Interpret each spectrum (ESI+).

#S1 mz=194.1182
135.045 100 C8H7O2+ (loss of C3H9N)
107.050 56 C7H7O+ (loss of C4H9NO)
84.075 13
194.117 12 precursor
135.118 5 C10H15+ (loss of CHNO2)
What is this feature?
Composition C11H16NO2+; not identified further. Confidence 0.98. Retention 258 s.

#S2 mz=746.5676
184.076 100 C12H10NO+
603.535 35 C39H71O4+
605.553 29 C39H73O4+
86.098 29
95.087 26
81.072 20
125.002 14
604.538 13
93.071 10 C7H9+
83.088 10
91.057 9
306.281 8 C20H36NO+
308.298 8 C20H38NO+
109.102 8 C8H13+
744.556 7
606.555 7
85.105 7
79.056 7
607.566 6 C39H75O4+
123.120 6
310.310 5 C20H40NO+
185.078 5
Which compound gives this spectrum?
Composition C41H81NO8P+; not identified further. Class: Glycerophospholipids. Confidence 0.97. Retention 405 s.

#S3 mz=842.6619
184.075 100 C12H10NO+
86.098 17
125.001 13
655.565 7
654.554 7 C39H77NO4P+
653.546 5 C36H78O7P+
185.079 5
95.087 4
79.056 4
91.056 4
105.070 4
93.071 3
656.571 3
81.072 2
119.087 2
341.308 2
98.987 2
88.041 2
Annotation?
Level 3: PC 40:2 | C48H92NO8P | [M+H]+. Retention 369 s.

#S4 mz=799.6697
184.075 100 C12H10NO+
86.099 19
125.002 15
185.077 5
655.564 3
Best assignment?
sphingomyelin; SM 41:2;O2; C46H91N2O6P; [M+H]+. Retention 308 s.

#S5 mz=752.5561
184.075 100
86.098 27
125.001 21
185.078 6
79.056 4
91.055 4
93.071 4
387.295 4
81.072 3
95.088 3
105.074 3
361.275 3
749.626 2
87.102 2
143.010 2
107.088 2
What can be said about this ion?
Composition C43H79NO7P+; not identified further. Class: Glycerophospholipids. Confidence 0.99. Retention 336 s.

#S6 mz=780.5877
184.075 100 C12H10NO+
86.099 21
125.002 19
79.057 10
91.056 9
361.275 8 C23H37O3+
119.089 7
93.071 6 C7H9+
81.072 5
107.088 5
105.071 5 C8H9+
95.088 4
641.589 4 C43H77O3+
389.302 4
121.103 4
83.090 4
307.300 3
387.287 3
322.350 3
780.584 3 precursor
185.078 3
85.104 3
What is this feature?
Ion formula probably C45H83NO7P+. Class: Glycerophospholipids. Confidence 0.88. Retention 387 s.

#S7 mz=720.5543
184.075 100 C12H10NO+
579.537 25 C37H71O4+
125.002 21
86.099 19
95.085 8 C7H11+
577.524 6 C37H69O4+
580.542 6
81.071 5 C6H9+
85.103 4
310.314 4
578.528 4
83.087 3
123.119 3
87.101 3
109.105 3
143.011 3
717.451 3
720.556 2 precursor
581.553 2
185.076 2
718.545 2
85.029 2
What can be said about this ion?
Composition C39H79NO8P+; not identified further. Class: Glycerophospholipids. Confidence 1.00. Retention 364 s.

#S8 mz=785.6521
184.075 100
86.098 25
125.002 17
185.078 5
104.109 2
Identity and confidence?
SM 40:2;O2, C45H89N2O6P, [M+H]+; sphingomyelin by its class-specific fragments. Retention 242 s.

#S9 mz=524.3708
184.076 100 C12H10NO+
86.099 49
104.109 43
125.001 42
98.987 9
185.080 8
105.112 5
143.010 5 C2H8O5P+
166.064 4
341.305 4 C21H41O3+
506.360 4
87.104 4
84.084 3
155.091 2
85.030 2
95.093 2
Which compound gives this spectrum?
Composition C26H55NO7P+; not identified further. Class: Glycerophospholipids. Confidence 1.00. Retention 531 s.

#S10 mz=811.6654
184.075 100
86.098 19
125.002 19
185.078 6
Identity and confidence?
sphingomyelin; SM 42:3;O2; C47H91N2O6P; [M+H]+. Retention 263 s.

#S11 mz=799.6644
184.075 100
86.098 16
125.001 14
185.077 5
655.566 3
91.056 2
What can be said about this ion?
Fragments are those of a sphingomyelin. Mass fits SM 41:2;O2, C46H91N2O6P, as [M+H]+. Retention 284 s.

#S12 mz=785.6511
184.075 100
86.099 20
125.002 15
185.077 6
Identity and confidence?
[M+H]+ of SM 40:2;O2, C45H89N2O6P (rule-based lipid annotation). Retention 219 s.

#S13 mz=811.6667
184.075 100 C12H10NO+
86.098 17
125.002 15
185.078 6
What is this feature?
SM 42:3;O2, C47H91N2O6P, [M+H]+; sphingomyelin by its class-specific fragments. Retention 233 s.

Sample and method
Instrument: maXis
Sample metadata: run type: blank
Dataset: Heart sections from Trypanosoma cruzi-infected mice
